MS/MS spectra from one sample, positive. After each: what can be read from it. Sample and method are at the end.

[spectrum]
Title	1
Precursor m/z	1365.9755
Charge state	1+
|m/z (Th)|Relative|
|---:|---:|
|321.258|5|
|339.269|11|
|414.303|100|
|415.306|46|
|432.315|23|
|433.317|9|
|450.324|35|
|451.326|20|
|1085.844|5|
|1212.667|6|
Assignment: Unknown. tR 528 s.

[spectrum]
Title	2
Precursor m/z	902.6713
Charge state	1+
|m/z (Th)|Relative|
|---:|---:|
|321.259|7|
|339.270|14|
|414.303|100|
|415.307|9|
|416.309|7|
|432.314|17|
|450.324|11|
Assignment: No confident match or formula. tR 528 s.

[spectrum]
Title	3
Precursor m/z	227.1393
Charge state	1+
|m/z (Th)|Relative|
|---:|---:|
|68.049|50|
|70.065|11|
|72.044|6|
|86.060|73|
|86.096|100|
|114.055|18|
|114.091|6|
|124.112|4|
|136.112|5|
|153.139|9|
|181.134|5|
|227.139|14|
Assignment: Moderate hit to cyclo(L-Leu-L-4-Hyp), CC(C)CC1NC(=O)C2CC(O)CN2C1=O; C11H18N2O3 as [M+H]+. The formula is firmer than the structure. tR 529 s.

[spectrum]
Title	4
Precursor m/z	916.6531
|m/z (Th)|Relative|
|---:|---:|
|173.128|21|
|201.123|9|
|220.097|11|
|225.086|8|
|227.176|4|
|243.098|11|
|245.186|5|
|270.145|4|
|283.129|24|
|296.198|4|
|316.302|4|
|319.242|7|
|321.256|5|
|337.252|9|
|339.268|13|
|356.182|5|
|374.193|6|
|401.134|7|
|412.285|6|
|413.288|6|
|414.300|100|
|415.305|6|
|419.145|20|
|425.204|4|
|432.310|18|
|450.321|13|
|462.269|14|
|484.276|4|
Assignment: No annotation. tR 529 s.

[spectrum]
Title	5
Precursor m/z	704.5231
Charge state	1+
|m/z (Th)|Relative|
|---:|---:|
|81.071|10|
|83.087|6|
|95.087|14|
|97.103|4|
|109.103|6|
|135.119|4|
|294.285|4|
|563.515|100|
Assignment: Composition C38H75NO8P+; not identified further. (p = 0.91). tR 529 s.

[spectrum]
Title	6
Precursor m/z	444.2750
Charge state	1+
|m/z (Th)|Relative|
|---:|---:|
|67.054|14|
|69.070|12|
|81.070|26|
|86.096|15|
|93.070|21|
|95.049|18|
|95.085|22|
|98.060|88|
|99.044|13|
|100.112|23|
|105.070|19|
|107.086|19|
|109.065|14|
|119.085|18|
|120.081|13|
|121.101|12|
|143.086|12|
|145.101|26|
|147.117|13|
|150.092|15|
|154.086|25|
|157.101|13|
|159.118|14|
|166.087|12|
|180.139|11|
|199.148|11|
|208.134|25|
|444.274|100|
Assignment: Composition C26H38NO5+; not identified further. (p = 0.99). tR 533 s.

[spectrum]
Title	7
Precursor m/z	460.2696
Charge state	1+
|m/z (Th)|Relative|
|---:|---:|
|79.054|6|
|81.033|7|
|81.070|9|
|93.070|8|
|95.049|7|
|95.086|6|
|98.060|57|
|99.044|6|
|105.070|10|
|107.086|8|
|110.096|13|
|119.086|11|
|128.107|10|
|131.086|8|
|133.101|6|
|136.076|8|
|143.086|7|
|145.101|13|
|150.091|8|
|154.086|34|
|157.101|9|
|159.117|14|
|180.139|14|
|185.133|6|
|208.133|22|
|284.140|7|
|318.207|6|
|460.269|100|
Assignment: Composition C26H38NO6+; not identified further. Possibly formed in the source. (p = 1.00). tR 534 s.

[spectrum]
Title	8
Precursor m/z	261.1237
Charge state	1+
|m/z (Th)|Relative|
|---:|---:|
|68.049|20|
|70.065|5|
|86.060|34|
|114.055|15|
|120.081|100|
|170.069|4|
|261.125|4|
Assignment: C14H17N2O3+; most likely C14H16N2O3 as [M+H]+. No structure assigned. Class: Carboxylic acids and derivatives. (p = 0.92). tR 534 s.
Possible structures for C14H16N2O3 [M+H]+ (probability): cyclo(Phe-4-Hyp), O=C1C(Cc2ccccc2)N=C(O)C2CC(O)CN12, p=30% | cyclo(tyrosyl-prolyl), O=C1NC(Cc2ccc(O)cc2)C(=O)N2CCCC12, p=27% | cyclo(-L-Phe-D-6-Hyp), O=C1C(Cc2ccccc2)N=C(O)C2(O)CCCN12, p=9% | O=C1NC(Cc2ccccc2)C(=O)N2CCC(O)C12, p=3% | not listed, p=31%

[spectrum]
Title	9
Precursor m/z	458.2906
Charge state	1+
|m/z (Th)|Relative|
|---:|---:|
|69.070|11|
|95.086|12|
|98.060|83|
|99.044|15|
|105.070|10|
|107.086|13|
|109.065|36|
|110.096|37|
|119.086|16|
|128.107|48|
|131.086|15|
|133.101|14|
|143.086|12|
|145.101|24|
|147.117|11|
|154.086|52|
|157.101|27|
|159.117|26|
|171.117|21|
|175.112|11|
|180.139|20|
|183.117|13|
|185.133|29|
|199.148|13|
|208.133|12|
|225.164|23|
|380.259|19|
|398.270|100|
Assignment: Composition C27H40NO5+; not identified further. (p = 1.00). tR 540 s.

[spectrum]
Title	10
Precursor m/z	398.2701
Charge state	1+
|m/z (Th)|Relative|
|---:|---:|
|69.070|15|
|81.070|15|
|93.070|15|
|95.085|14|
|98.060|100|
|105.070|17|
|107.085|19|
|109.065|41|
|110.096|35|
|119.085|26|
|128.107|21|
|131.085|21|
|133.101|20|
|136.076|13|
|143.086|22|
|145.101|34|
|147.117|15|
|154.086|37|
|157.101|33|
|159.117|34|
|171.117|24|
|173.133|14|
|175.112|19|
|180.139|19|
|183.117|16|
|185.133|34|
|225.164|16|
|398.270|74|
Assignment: Ion formula probably C25H36NO3+. (p = 0.59). tR 540 s.

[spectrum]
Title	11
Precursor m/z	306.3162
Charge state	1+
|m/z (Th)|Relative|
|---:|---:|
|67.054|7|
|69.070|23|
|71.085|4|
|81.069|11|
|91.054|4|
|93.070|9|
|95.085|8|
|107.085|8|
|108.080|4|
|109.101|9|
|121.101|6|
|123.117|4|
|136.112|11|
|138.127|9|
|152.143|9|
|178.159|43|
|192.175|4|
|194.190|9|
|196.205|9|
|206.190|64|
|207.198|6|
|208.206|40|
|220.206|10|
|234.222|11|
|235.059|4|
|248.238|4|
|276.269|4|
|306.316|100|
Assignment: Composition C21H40N+; not identified further. (p = 0.96). tR 542 s.

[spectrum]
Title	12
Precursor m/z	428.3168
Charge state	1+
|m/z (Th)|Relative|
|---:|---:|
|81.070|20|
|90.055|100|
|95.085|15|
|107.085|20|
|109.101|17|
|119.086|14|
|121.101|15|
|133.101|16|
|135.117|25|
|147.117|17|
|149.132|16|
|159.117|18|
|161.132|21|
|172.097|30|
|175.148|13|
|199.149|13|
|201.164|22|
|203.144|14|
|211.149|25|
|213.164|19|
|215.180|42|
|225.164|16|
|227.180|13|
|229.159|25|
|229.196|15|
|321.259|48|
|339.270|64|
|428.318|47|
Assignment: Composition C27H42NO3+; not identified further. (p = 1.00). tR 542 s.

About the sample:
Organism or sample type: Burkholderia
Instrument: Orbitrap ID-X
Study design: Lasso peptide biosynthetic gene clusters were expressed in heterologous hosts (Burkholderia, Escherichia coli, Streptomyces coelicolor). Cultures were grown in different media and extracted with several methods, with empty-vector strains as controls.
This injection: method: Orbitrap ID-X LC-MS/MS; medium: 2S4G; extract: butanol
Study: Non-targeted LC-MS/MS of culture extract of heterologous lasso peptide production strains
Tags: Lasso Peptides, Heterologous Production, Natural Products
